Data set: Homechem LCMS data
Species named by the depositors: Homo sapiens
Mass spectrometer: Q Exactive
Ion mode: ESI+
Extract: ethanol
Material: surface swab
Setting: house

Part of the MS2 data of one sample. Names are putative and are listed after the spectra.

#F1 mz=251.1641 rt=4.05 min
strong (>30%): 85.0649 [C5H9O+ loss of C10H14O2] 93.0699 [C7H9+ loss of C8H14O3] 95.0857 [C7H11+ loss of C8H12O3] 99.0440 105.0699 [C8H9+ loss of C7H14O3] 107.0856 [C8H11+ loss of C7H12O3] 109.0648 [C7H9O+ loss of C8H14O2] 111.0805 [C7H11O+ loss of C8H12O2] 123.0804 [C8H11O+ loss of C7H12O2] 133.1011 [C10H13+ loss of C5H10O3] 135.0804 [C9H11O+ loss of C6H12O2] 147.1167 [C11H15+ loss of C4H8O3] 151.1119 [C10H15O+ loss of C5H8O2] 165.1274 [C11H17O+ loss of C4H6O2] 169.1220 175.1118 [C12H15O+ loss of C3H8O2] 233.1538 [C15H21O2+ loss of H2O] 251.1634 [C15H23O3+ (precursor)]
medium (5-30%): 81.0701 [C6H9+ loss of C9H14O3] 91.0543 [C7H7+ loss of C8H16O3] 95.0492 [C6H7O+ loss of C9H16O2] 99.0804 [C6H11O+ loss of C9H12O2] 109.1012 [C8H13+ loss of C7H10O3] 119.0856 [C9H11+ loss of C6H12O3] 121.1013 [C9H13+ loss of C6H10O3] 125.0959 [C8H13O+ loss of C7H10O2] 131.0857 [C10H11+ loss of C5H12O3] 145.1012 [C11H13+ loss of C4H10O3] 149.0962 [C10H13O+ loss of C5H10O2] 149.1324 [C11H17+ loss of C4H6O3] 157.1008 [C12H13+ loss of C3H10O3] 173.1320 [C13H17+ loss of C2H6O3] 191.1425 [C13H19O+ loss of C2H4O2] 193.1221 [C12H17O2+ loss of C3H6O] 197.1328 215.1433 [C15H19O+ loss of 2 H2O]
#F2 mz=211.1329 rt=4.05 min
strong (>30%): 85.0649 [C5H9O+ loss of C7H10O2] 99.0441 [C5H7O2+ loss of C7H12O] 113.0598 [C6H9O2+ loss of C6H10O] 125.0961 [C8H13O+ loss of C4H6O2] 133.1012 [C10H13+ loss of C2H6O3] 153.0910 [C9H13O2+ loss of C3H6O] 175.1117 [C12H15O+ loss of 2 H2O] 193.1226 [C12H17O2+ loss of H2O]
medium (5-30%): 79.0545 [C6H7+ loss of C6H12O3] 81.0701 [C6H9+ loss of C6H10O3] 83.0493 [C5H7O+ loss of C7H12O2] 91.0542 [C7H7+ loss of C5H12O3] 93.0699 [C7H9+ loss of C5H10O3] 95.0491 [C6H7O+ loss of C6H12O2] 95.0856 [C7H11+ loss of C5H8O3] 97.0648 [C6H9O+ loss of C6H10O2] 101.0597 [C5H9O2+ loss of C7H10O] 105.0698 [C8H9+ loss of C4H10O3] 107.0857 [C8H11+ loss of C4H8O3] 109.0647 [C7H9O+ loss of C5H10O2] 109.1011 [C8H13+ loss of C4H6O3] 111.0804 [C7H11O+ loss of C5H8O2] 119.0853 [C9H11+ loss of C3H8O3] 121.1011 [C9H13+ loss of C3H6O3] 123.0807 [C8H11O+ loss of C4H8O2] 135.0806 [C9H11O+ loss of C3H8O2] 135.1165 [C10H15+ loss of C2H4O3] 137.0959 [C9H13O+ loss of C3H6O2] 147.1169 [C11H15+ loss of CH2O2 + H2O] 149.0964 [C10H13O+ loss of C2H6O2] 151.1120 [C10H15O+ loss of C2H4O2] 157.1011 [C12H13+ loss of 3 H2O] 165.1276 [C11H17O+ loss of CH2O2] 167.1063 [C10H15O2+ loss of C2H4O] 175.1480 211.1313 [C12H19O3+ (precursor)]
#F3 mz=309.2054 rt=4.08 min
strong (>30%): 99.0440 [C5H7O2+] 127.1117 [C8H15O+ loss of C10H14O3] 205.1223 [C13H17O2+ loss of C5H12O2] 223.1330 [C13H19O3+ loss of C5H10O] 291.1949 [C18H27O3+ loss of H2O] 309.2045 [C18H29O4+ (precursor)]
medium (5-30%): 81.0700 [C6H9+] 85.0649 [C5H9O+] 93.0699 [C7H9+] 95.0492 [C6H7O+] 95.0855 [C7H11+] 97.0649 [C6H9O+] 105.0700 [C8H9+] 107.0857 [C8H11+] 109.0648 [C7H9O+] 111.0804 [C7H11O+ loss of C11H18O3] 119.0855 [C9H11+ loss of C9H18O4] 121.0649 [C8H9O+ loss of C10H20O3] 121.1010 [C9H13+ loss of C9H16O4] 123.0804 [C8H11O+ loss of C10H18O3] 125.0962 [C8H13O+ loss of C10H16O3] 133.1011 [C10H13+ loss of C8H16O4] 135.0804 [C9H11O+ loss of C9H18O3] 137.0964 [C9H13O+ loss of C9H16O3] 145.1010 [C11H13+ loss of C7H16O4] 147.0804 [C10H11O+ loss of C8H18O3] 149.0959 [C10H13O+ loss of C8H16O3] 151.1119 [C10H15O+ loss of C8H14O3] 155.1067 [C9H15O2+ loss of C9H14O2] 159.1170 [C12H15+ loss of C6H14O4] 163.1120 [C11H15O+ loss of C7H14O3] 167.1064 [C10H15O2+ loss of C8H14O2] 181.1219 [C11H17O2+ loss of C7H12O2] 187.1116 193.1221 [C12H17O2+ loss of C6H12O2] 273.1852 [C18H25O2+ loss of 2 H2O]
#F4 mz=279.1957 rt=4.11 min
strong (>30%): 81.0700 [C6H9+ loss of C11H18O3] 93.0698 [C7H9+ loss of C10H18O3] 95.0856 [C7H11+ loss of C10H16O3] 101.0597 [C5H9O2+ loss of C12H18O] 105.0699 [C8H9+ loss of C9H18O3] 107.0855 [C8H11+ loss of C9H16O3] 109.0649 [C7H9O+ loss of C10H18O2] 119.0855 [C9H11+ loss of C8H16O3] 133.1012 [C10H13+ loss of C7H14O3] 135.1168 [C10H15+ loss of C7H12O3] 225.1640 [C17H21+ loss of 3 H2O] 243.1749 [C17H23O+ loss of 2 H2O] 261.1850 [C17H25O2+ loss of H2O] 279.1952 [C17H27O3+ (precursor)]
medium (5-30%): 85.0649 [C5H9O+ loss of C12H18O2] 95.0492 [C6H7O+ loss of C11H20O2] 97.0649 [C6H9O+ loss of C11H18O2] 109.1015 [C8H13+ loss of C9H14O3] 111.0804 [C7H11O+ loss of C10H16O2] 121.1012 [C9H13+ loss of C8H14O3] 123.0801 [C8H11O+ loss of C9H16O2] 125.0598 [C7H9O2+ loss of C10H18O] 127.1116 [C8H15O+ loss of C9H12O2] 129.0546 [C6H9O3+ loss of C11H18] 135.0804 [C9H11O+ loss of C8H16O2] 137.0961 [C9H13O+ loss of C8H14O2] 139.0754 [C8H11O2+ loss of C9H16O] 145.1015 [C11H13+ loss of C6H14O3] 147.1169 [C11H15+ loss of C6H12O3] 149.0961 [C10H13O+ loss of C7H14O2] 149.1327 [C11H17+ loss of C6H10O3] 151.1119 [C10H15O+ loss of C7H12O2] 159.1170 [C12H15+ loss of C5H12O3] 165.0910 [C10H13O2+ loss of C7H14O] 169.1011 175.1119 [C12H15O+ loss of C5H12O2]
#F5 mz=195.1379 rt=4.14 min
strong (>30%): 79.0544 [C6H7+ loss of C6H12O2] 81.0701 [C6H9+ loss of C6H10O2] 91.0543 [C7H7+ loss of C5H12O2] 93.0699 [C7H9+ loss of C5H10O2] 95.0856 [C7H11+ loss of C5H8O2] 107.0856 [C8H11+ loss of C4H8O2] 133.1012 [C10H13+ loss of C2H6O2] 135.1168 [C10H15+ loss of C2H4O2] 149.1326 [C11H17+ loss of CH2O2] 159.1169 [C12H15+ loss of 2 H2O] 195.1379 [C12H19O2+ (precursor)]
medium (5-30%): 81.0337 [C5H5O+ loss of C7H14O] 83.0493 [C5H7O+ loss of C7H12O] 83.0856 [C6H11+ loss of C6H8O2] 85.0650 [C5H9O+ loss of C7H10O] 95.0492 [C6H7O+ loss of C6H12O] 97.0648 [C6H9O+ loss of C6H10O] 105.0700 [C8H9+ loss of C4H10O2] 109.1012 [C8H13+ loss of C4H6O2] 111.0804 [C7H11O+ loss of C5H8O] 117.0699 [C9H9+ loss of C3H10O2] 119.0855 [C9H11+ loss of C3H8O2] 121.0648 [C8H9O+ loss of C4H10O] 121.1011 [C9H13+ loss of C3H6O2] 131.0855 [C10H11+ loss of C2H8O2] 135.0805 [C9H11O+ loss of C3H8O] 151.1116 [C10H15O+ loss of C2H4O] 177.1274 [C12H17O+ loss of H2O]
weak (<5%): 99.0805 107.0490 109.0649 [C7H9O+ loss of C5H10O] 123.1168 [C9H15+ loss of C3H4O2] 137.0959 149.0960 [C10H13O+ loss of C2H6O] 153.0907
#F6 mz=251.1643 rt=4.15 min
strong (>30%): 93.0699 [C7H9+ loss of C8H14O3] 111.0805 [C7H11O+ loss of C8H12O2] 123.0804 [C8H11O+ loss of C7H12O2] 125.0962 [C8H13O+ loss of C7H10O2] 133.1012 [C10H13+ loss of C5H10O3] 169.1224 175.1118 [C12H15O+ loss of C3H8O2] 233.1537 [C15H21O2+ loss of H2O] 251.1640 [C15H23O3+ (precursor)]
medium (5-30%): 81.0701 [C6H9+ loss of C9H14O3] 85.0649 [C5H9O+ loss of C10H14O2] 95.0855 [C7H11+ loss of C8H12O3] 99.0441 99.0804 [C6H11O+ loss of C9H12O2] 105.0700 [C8H9+ loss of C7H14O3] 107.0855 [C8H11+ loss of C7H12O3] 109.0649 [C7H9O+ loss of C8H14O2] 109.1013 [C8H13+ loss of C7H10O3] 113.0597 119.0857 [C9H11+ loss of C6H12O3] 121.1012 [C9H13+ loss of C6H10O3] 131.0854 [C10H11+ loss of C5H12O3] 135.0804 [C9H11O+ loss of C6H12O2] 137.0961 [C9H13O+ loss of C6H10O2] 145.1011 [C11H13+ loss of C4H10O3] 147.1168 [C11H15+ loss of C4H8O3] 149.0961 [C10H13O+ loss of C5H10O2] 151.1119 [C10H15O+ loss of C5H8O2] 157.1011 [C12H13+ loss of C3H10O3] 163.1117 [C11H15O+ loss of C4H8O2] 165.1275 [C11H17O+ loss of C4H6O2] 173.1324 [C13H17+ loss of C2H6O3] 191.1431 [C13H19O+ loss of C2H4O2] 193.1225 [C12H17O2+ loss of C3H6O] 197.1324 215.1432 [C15H19O+ loss of 2 H2O]
#F7 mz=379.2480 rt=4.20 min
strong (>30%): 379.2460 [C22H35O5+ (precursor)]
medium (5-30%): 81.0701 [C6H9+] 93.0699 [C7H9+] 95.0856 [C7H11+] 99.0437 [C5H7O2+] 107.0855 [C8H11+] 109.0649 [C7H9O+] 109.1013 [C8H13+] 111.0801 [C7H11O+] 119.0856 [C9H11+] 121.1014 [C9H13+] 123.0803 [C8H11O+] 125.0961 [C8H13O+] 127.1112 [C8H15O+] 131.0854 [C10H11+] 133.1013 [C10H13+] 135.1167 [C10H15+] 145.1009 [C11H13+] 147.1168 [C11H15+] 149.0960 [C10H13O+] 153.0912 [C9H13O2+] 163.1118 [C11H15O+] 209.1174 [C12H17O3+ loss of C10H18O2] 251.1250 361.2392
weak (<5%): 85.0649 [C5H9O+] 95.0494 [C6H7O+] 101.0600 [C5H9O2+] 105.0699 [C8H9+] 125.0602 [C7H9O2+] 135.0804 [C9H11O+] 155.1065 [C9H15O2+] 161.0953 [C11H13O+] 167.1069 [C10H15O2+] 333.2040 343.2256
#F8 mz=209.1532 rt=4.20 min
strong (>30%): 93.0699 [C7H9+ loss of C6H12O2] 97.0648 [C6H9O+ loss of C7H12O] 99.0440 [C5H7O2+ loss of C8H14] 106.0412 [C7H6O+•] 107.0855 [C8H11+ loss of C5H10O2] 121.0648 [C8H9O+ loss of C5H12O] 121.1012 [C9H13+ loss of C4H8O2] 123.0804 [C8H11O+ loss of C5H10O] 125.0597 [C7H9O2+ loss of C6H12] 133.1011 [C10H13+ loss of C3H8O2] 149.0598 149.0961 [C10H13O+ loss of C3H8O] 151.1117 [C10H15O+ loss of C3H6O] 177.0548 209.1532 [C13H21O2+ (precursor)]
medium (5-30%): 81.0700 [C6H9+ loss of C7H12O2] 85.0649 [C5H9O+ loss of C8H12O] 91.0543 [C7H7+ loss of C6H14O2] 93.0334 [C6H5O+ loss of C7H16O] 95.0490 [C6H7O+ loss of C7H14O] 95.0856 [C7H11+ loss of C6H10O2] 105.0699 [C8H9+ loss of C5H12O2] 109.0647 [C7H9O+ loss of C6H12O] 109.1013 [C8H13+ loss of C5H8O2] 111.0804 [C7H11O+ loss of C6H10O] 119.0854 [C9H11+ loss of C4H10O2] 131.0856 [C10H11+ loss of C3H10O2] 135.0804 [C9H11O+ loss of C4H10O] 135.1168 [C10H15+ loss of C3H6O2] 145.1013 [C11H13+ loss of C2H8O2] 149.1328 [C11H17+ loss of C2H4O2] 153.0911 [C9H13O2+ loss of C4H8] 163.1118 [C11H15O+ loss of C2H6O] 173.1324 [C13H17+ loss of 2 H2O] 191.1068 191.1430 [C13H19O+ loss of H2O]
#F9 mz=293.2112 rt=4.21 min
strong (>30%): 81.0701 [C6H9+] 93.0698 [C7H9+] 95.0855 [C7H11+ loss of C11H18O3] 99.0441 [C5H7O2+ loss of C13H22O] 105.0700 [C8H9+ loss of C10H20O3] 107.0855 [C8H11+ loss of C10H18O3] 109.0648 [C7H9O+ loss of C11H20O2] 109.1013 [C8H13+ loss of C10H16O3] 119.0856 [C9H11+ loss of C9H18O3] 121.1011 [C9H13+ loss of C9H16O3] 123.0805 [C8H11O+ loss of C10H18O2] 125.0960 [C8H13O+ loss of C10H16O2] 127.1117 [C8H15O+ loss of C10H14O2] 131.0855 [C10H11+ loss of C8H18O3] 133.1012 [C10H13+ loss of C8H16O3] 135.1167 [C10H15+ loss of C8H14O3] 137.0960 [C9H13O+ loss of C9H16O2] 145.1011 [C11H13+ loss of C7H16O3] 147.1168 [C11H15+ loss of C7H14O3] 149.0960 [C10H13O+ loss of C8H16O2] 151.1118 [C10H15O+ loss of C8H14O2] 163.1115 [C11H15O+ loss of C7H14O2] 165.1272 [C11H17O+ loss of C7H12O2] 275.2007 [C18H27O2+ loss of H2O] 293.2106 [C18H29O3+ (precursor)]
medium (5-30%): 79.0544 [C6H7+] 91.0542 [C7H7+] 95.0492 [C6H7O+ loss of C12H22O2] 99.0805 [C6H11O+ loss of C12H18O2] 135.0803 [C9H11O+ loss of C9H18O2] 153.0908 [C9H13O2+ loss of C9H16O] 155.1064 [C9H15O2+ loss of C9H14O] 159.1167 [C12H15+ loss of C6H14O3] 161.0955 [C11H13O+ loss of C7H16O2] 177.1278 [C12H17O+ loss of C6H12O2] 189.1276 [C13H17O+ loss of C5H12O2]
#F10 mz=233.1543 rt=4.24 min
strong (>30%): 147.1166 [C11H15+ loss of C4H6O2] 175.1119 [C12H15O+ loss of C3H6O] 215.1433 [C15H19O+ loss of H2O] 233.1537 [C15H21O2+ (precursor)]
medium (5-30%): 81.0700 [C6H9+ loss of C9H12O2] 91.0543 [C7H7+ loss of C8H14O2] 93.0699 [C7H9+ loss of C8H12O2] 95.0855 [C7H11+ loss of C8H10O2] 105.0698 [C8H9+ loss of C7H12O2] 107.0855 [C8H11+ loss of C7H10O2] 109.0648 [C7H9O+ loss of C8H12O] 117.0700 [C9H9+ loss of C6H12O2] 119.0856 [C9H11+ loss of C6H10O2] 121.0646 [C8H9O+ loss of C7H12O] 121.1011 [C9H13+ loss of C6H8O2] 123.0805 [C8H11O+ loss of C7H10O] 131.0855 [C10H11+ loss of C5H10O2] 133.1010 [C10H13+ loss of C5H8O2] 135.0806 [C9H11O+ loss of C6H10O] 135.1166 [C10H15+ loss of C5H6O2] 145.1011 [C11H13+ loss of C4H8O2] 149.0961 [C10H13O+ loss of C5H8O] 149.1328 [C11H17+ loss of C4H4O2] 151.1119 [C10H15O+ loss of C5H6O] 157.1014 [C12H13+ loss of C3H8O2] 159.0804 [C11H11O+ loss of C4H10O] 159.1168 [C12H15+ loss of C3H6O2] 163.1115 [C11H15O+ loss of C4H6O] 169.1014 [C13H13+ loss of C2H8O2] 173.0957 [C12H13O+ loss of C3H8O] 173.1327 [C13H17+ loss of C2H4O2] 187.1480 [C14H19+ loss of CH2O2] 189.1277 [C13H17O+ loss of C2H4O] 191.1428 [C13H19O+ loss of C2H2O] 197.1325 [C15H17+ loss of 2 H2O] 215.1794
#F11 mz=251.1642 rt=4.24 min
strong (>30%): 93.0699 [C7H9+ loss of C8H14O3] 99.0441 107.0855 [C8H11+ loss of C7H12O3] 109.0649 [C7H9O+ loss of C8H14O2] 123.0805 [C8H11O+ loss of C7H12O2] 125.0961 [C8H13O+ loss of C7H10O2] 133.1012 [C10H13+ loss of C5H10O3] 135.0803 [C9H11O+ loss of C6H12O2] 147.1168 [C11H15+ loss of C4H8O3] 175.1117 [C12H15O+ loss of C3H8O2] 233.1539 [C15H21O2+ loss of H2O] 251.1637 [C15H23O3+ (precursor)]
medium (5-30%): 81.0701 [C6H9+ loss of C9H14O3] 85.0648 [C5H9O+ loss of C10H14O2] 91.0541 [C7H7+ loss of C8H16O3] 95.0492 [C6H7O+ loss of C9H16O2] 95.0855 [C7H11+ loss of C8H12O3] 99.0804 [C6H11O+ loss of C9H12O2] 105.0698 [C8H9+ loss of C7H14O3] 109.1014 [C8H13+ loss of C7H10O3] 111.0806 [C7H11O+ loss of C8H12O2] 119.0853 [C9H11+ loss of C6H12O3] 121.0649 [C8H9O+ loss of C7H14O2] 121.1011 [C9H13+ loss of C6H10O3] 131.0853 [C10H11+ loss of C5H12O3] 135.1169 [C10H15+ loss of C5H8O3] 145.1011 [C11H13+ loss of C4H10O3] 149.0961 [C10H13O+ loss of C5H10O2] 151.1118 [C10H15O+ loss of C5H8O2] 157.1012 [C12H13+ loss of C3H10O3] 163.1119 [C11H15O+ loss of C4H8O2] 165.1271 [C11H17O+ loss of C4H6O2] 173.1328 [C13H17+ loss of C2H6O3] 191.1429 [C13H19O+ loss of C2H4O2] 193.1223 [C12H17O2+ loss of C3H6O] 215.1434 [C15H19O+ loss of 2 H2O]
#F12 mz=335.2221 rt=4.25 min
strong (>30%): 93.0700 [C7H9+] 95.0857 [C7H11+] 99.0441 107.0856 [C8H11+] 119.0858 [C9H11+] 147.1168 [C11H15+ loss of C9H16O4] 171.1171 [C13H15+ loss of C7H16O4] 317.2098 335.2204 [C20H31O4+ (precursor)]
medium (5-30%): 81.0700 [C6H9+] 83.0493 [C5H7O+] 85.0648 97.0648 105.0698 [C8H9+] 109.0651 [C7H9O+] 109.1013 [C8H13+] 111.0804 121.1012 [C9H13+] 123.0802 [C8H11O+] 125.0962 127.0754 [C7H11O2+] 131.0856 [C10H11+] 133.1009 [C10H13+] 135.0806 143.0854 [C11H11+ loss of C9H20O4] 145.1011 [C11H13+ loss of C9H18O4] 149.0963 [C10H13O+ loss of C10H18O3] 151.1118 153.0913 [C9H13O2+ loss of C11H18O2] 157.1014 [C12H13+ loss of C8H18O4] 159.1171 [C12H15+ loss of C8H16O4] 161.0966 [C11H13O+ loss of C9H18O3] 161.1327 [C12H17+ loss of C8H14O4] 189.1272 [C13H17O+ loss of C7H14O3] 207.1382 [C13H19O2+ loss of C7H12O2] 299.2007 [C20H27O2+ loss of 2 H2O]
#F13 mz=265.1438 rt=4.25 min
strong (>30%): 99.0440 [C5H7O2+ loss of C10H14O2] 161.0961 [C11H13O+ loss of C4H8O3] 207.1016 [C12H15O3+ loss of C3H6O]
medium (5-30%): 81.0700 [C6H9+ loss of C9H12O4] 93.0699 [C7H9+ loss of C8H12O4] 95.0491 [C6H7O+ loss of C9H14O3] 95.0855 [C7H11+ loss of C8H10O4] 105.0698 [C8H9+ loss of C7H12O4] 107.0855 [C8H11+ loss of C7H10O4] 109.0647 [C7H9O+ loss of C8H12O3] 119.0857 [C9H11+ loss of C6H10O4] 121.1010 [C9H13+ loss of C6H8O4] 123.0804 [C8H11O+ loss of C7H10O3] 131.0851 [C10H11+ loss of C5H10O4] 133.1016 [C10H13+ loss of C5H8O4] 137.0961 [C9H13O+ loss of C6H8O3] 145.1010 [C11H13+ loss of C4H8O4] 147.0805 [C10H11O+ loss of C5H10O3] 149.0962 [C10H13O+ loss of C5H8O3] 159.1167 [C12H15+ loss of C3H6O4] 163.1116 [C11H15O+ loss of C4H6O3] 187.1118 [C13H15O+ loss of C2H6O3] 189.0913 [C12H13O2+ loss of C3H8O2] 205.1220 [C13H17O2+ loss of C2H4O2] 229.1219 [C15H17O2+ loss of 2 H2O] 247.1333 [C15H19O3+ loss of H2O] 247.1685 265.1429 [C15H21O4+ (precursor)]
weak (<5%): 79.0542 91.0541 111.0803 [C7H11O+ loss of C8H10O3] 135.0805 [C9H11O+ loss of C6H10O3] 135.1169 [C10H15+ loss of C5H6O4] 143.0853 [C11H11+ loss of C4H10O4] 179.1064 [C11H15O2+ loss of C4H6O2] 219.1383 [C14H19O2+ loss of CH2O2]
#F14 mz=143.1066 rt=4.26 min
strong (>30%): 79.0181 85.0649 [C5H9O+ loss of C3H6O] 88.0232 97.1012 [C7H13+ loss of CH2O2] 107.0855 [C8H11+ loss of 2 H2O] 125.0961 [C8H13O+ loss of H2O] 143.1066 [C8H15O2+ (precursor)]
medium (5-30%): 79.0544 [C6H7+ loss of C2H8O2] 81.0700 [C6H9+ loss of C2H6O2] 83.0493 [C5H7O+ loss of C3H8O] 83.0857 [C6H11+ loss of C2H4O2] 120.0236 128.0620
weak (<5%): 91.0543 97.0648 [C6H9O+ loss of C2H6O] 99.0441 [C5H7O2+ loss of C3H8] 114.1144
#F15 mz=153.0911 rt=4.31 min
strong (>30%): 79.0544 [C6H7+ loss of C3H6O2] 93.0699 [C7H9+ loss of C2H4O2] 107.0855 [C8H11+ loss of CH2O2] 111.0804 [C7H11O+ loss of C2H2O] 125.0961 [C8H13O+ loss of CO] 135.0804 [C9H11O+ loss of H2O] 153.0910 [C9H13O2+ (precursor)]
medium (5-30%): 81.0701 [C6H9+ loss of C3H4O2] 91.0542 [C7H7+ loss of C2H6O2] 95.0491 [C6H7O+ loss of C3H6O] 97.1012 [C7H13+ loss of C2O2] 109.0648 [C7H9O+ loss of C2H4O] 111.0442 [C6H7O2+ loss of C3H6] 117.0698 [C9H9+ loss of 2 H2O]
weak (<5%): 83.0493 83.0858 [C6H11+ loss of C3H2O2] 97.0648 105.0699 107.0493 125.0600
#F16 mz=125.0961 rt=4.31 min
strong (>30%): 125.0961 [C8H13O+ (precursor)]
medium (5-30%): 79.0544 [C6H7+ loss of C2H6O] 81.0701 [C6H9+ loss of C2H4O] 83.0493 [C5H7O+ loss of C3H6] 97.1012 [C7H13+ loss of CO] 107.0855 [C8H11+ loss of H2O]
weak (<5%): 83.0857 [C6H11+ loss of C2H2O] 91.0543 [C7H7+ loss of CH6O] 95.0855 [C7H11+ loss of CH2O] 97.0647 [C6H9O+ loss of C2H4] 105.0700 109.0647 [C7H9O+ loss of CH4]
#F17 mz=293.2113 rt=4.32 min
strong (>30%): 81.0701 [C6H9+] 91.0542 [C7H7+] 93.0699 [C7H9+] 95.0494 [C6H7O+ loss of C12H22O2] 95.0856 [C7H11+ loss of C11H18O3] 99.0440 [C5H7O2+ loss of C13H22O] 99.0805 [C6H11O+ loss of C12H18O2] 105.0699 [C8H9+ loss of C10H20O3] 107.0856 [C8H11+ loss of C10H18O3] 109.0648 [C7H9O+ loss of C11H20O2] 109.1013 [C8H13+ loss of C10H16O3] 119.0856 [C9H11+ loss of C9H18O3] 121.1012 [C9H13+ loss of C9H16O3] 123.0804 [C8H11O+ loss of C10H18O2] 125.0964 [C8H13O+ loss of C10H16O2] 127.1114 [C8H15O+ loss of C10H14O2] 131.0853 [C10H11+ loss of C8H18O3] 133.1010 [C10H13+ loss of C8H16O3] 137.0962 [C9H13O+ loss of C9H16O2] 145.1012 [C11H13+ loss of C7H16O3] 147.1167 [C11H15+ loss of C7H14O3] 149.0960 [C10H13O+ loss of C8H16O2] 151.1120 [C10H15O+ loss of C8H14O2] 159.1164 [C12H15+ loss of C6H14O3] 163.1113 [C11H15O+ loss of C7H14O2] 165.1275 [C11H17O+ loss of C7H12O2] 275.2005 [C18H27O2+ loss of H2O] 293.2107 [C18H29O3+ (precursor)]
medium (5-30%): 79.0544 [C6H7+] 97.0649 [C6H9O+ loss of C12H20O2] 123.0416 135.0801 [C9H11O+ loss of C9H18O2] 161.0958 [C11H13O+ loss of C7H16O2] 171.1166 189.1269 [C13H17O+ loss of C5H12O2] 199.1492
#F18 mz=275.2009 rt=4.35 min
strong (>30%): 99.0440 [C5H7O2+ loss of C13H20] 119.0855 [C9H11+ loss of C9H16O2] 123.0805 [C8H11O+ loss of C10H16O] 133.1014 [C10H13+ loss of C8H14O2] 135.0805 [C9H11O+ loss of C9H16O] 147.1169 [C11H15+ loss of C7H12O2] 159.1167 [C12H15+ loss of C6H12O2] 189.1273 [C13H17O+ loss of C5H10O] 199.1481 [C15H19+ loss of C3H8O2] 257.1897 [C18H25O+ loss of H2O] 275.2008 [C18H27O2+ (precursor)]
medium (5-30%): 81.0702 [C6H9+ loss of C12H18O2] 91.0542 [C7H7+ loss of C11H20O2] 93.0701 [C7H9+ loss of C11H18O2] 95.0857 [C7H11+ loss of C11H16O2] 105.0701 [C8H9+ loss of C10H18O2] 107.0857 [C8H11+ loss of C10H16O2] 109.0649 [C7H9O+ loss of C11H18O] 109.1014 [C8H13+ loss of C10H14O2] 121.1012 [C9H13+ loss of C9H14O2] 125.0960 [C8H13O+ loss of C10H14O] 131.0854 [C10H11+ loss of C8H16O2] 135.1166 [C10H15+ loss of C8H12O2] 137.0961 [C9H13O+ loss of C9H14O] 145.1014 [C11H13+ loss of C7H14O2] 147.0806 [C10H11O+ loss of C8H16O] 149.0961 [C10H13O+ loss of C8H14O] 157.1015 [C12H13+ loss of C6H14O2] 161.0965 [C11H13O+ loss of C7H14O] 161.1325 [C12H17+ loss of C6H10O2] 169.1010 171.1168 [C13H15+ loss of C5H12O2] 173.1326 [C13H17+ loss of C5H10O2] 175.1123 [C12H15O+ loss of C6H12O] 177.1279 [C12H17O+ loss of C6H10O] 217.1595 [C15H21O+ loss of C3H6O]

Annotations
F1 (251.1641): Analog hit: Dihydroartemisinin | CC1CCC2C(C)C(O)OC3OC4(C)CCC1C32OO4 | [M+H-2H2O]+ | delta +2.0157 | +H2. That gives C15H23O3+. Treat the relationship as a lead only.
F2 (211.1329): Composition C12H19O3+; not identified further.
F3 (309.2054): Composition C18H29O4+; not identified further. Confidence 0.99.
F4 (279.1957): Composition C17H27O3+; not identified further. Confidence 0.99.
F5 (195.1379): Composition C12H19O2+; not identified further. Confidence 1.00.
F6 (251.1643): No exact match. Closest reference: Dihydroartemisinin, CC1CCC2C(C)C(O)OC3OC4(C)CCC1C32OO4 ([M+H-2H2O]+ 249.1485), shifted by +2.0157 (+H2). Ion formula C15H23O3+. The formula is firmer than the structure.
F7 (379.2480): Composition C22H35O5+; not identified further.
F8 (209.1532): Composition C13H21O2+; not identified further. Confidence 1.00.
F9 (293.2112): Composition C18H29O3+; not identified further.
F10 (233.1543): Composition C15H21O2+; not identified further.
F11 (251.1642): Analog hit: Dihydroartemisinin | CC1CCC2C(C)C(O)OC3OC4(C)CCC1C32OO4 | [M+H-2H2O]+ | delta +2.0157 | +H2. Ion formula C15H23O3+. Treat the relationship as a lead only.
F12 (335.2221): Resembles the [M+H]+ spectrum of Trestolone (CC1C=C2CC(=O)CCC2C2CCC3(C)C(O)CCC3C12, m/z 289.2162); the precursor differs by +CH2O2. Ion C20H31O4+, neutral C20H30O4. The formula is firmer than the structure.
F13 (265.1438): Composition C15H21O4+; not identified further.
F14 (143.1066): Ion C8H15O2+, likely [M+H]+ of C8H14O2; structure open.
Ranked candidates for C8H14O2 [M+H]+: octane-2,7-dione, CC(=O)CCCCC(C)=O (8%); 3-methylheptane-2,6-dione, CC(=O)CCC(C)C(C)=O (4%); 2-methyl-6-oxoheptanal, CC(=O)CCCC(C)C=O (3%); none of these (85%)
F15 (153.0911): Composition C9H13O2+; not identified further.
F16 (125.0961): Composition C8H13O+; not identified further. Possibly formed in the source.
F17 (293.2113): Composition C18H29O3+; not identified further.
F18 (275.2009): Composition C18H27O2+; not identified further. Confidence 1.00.
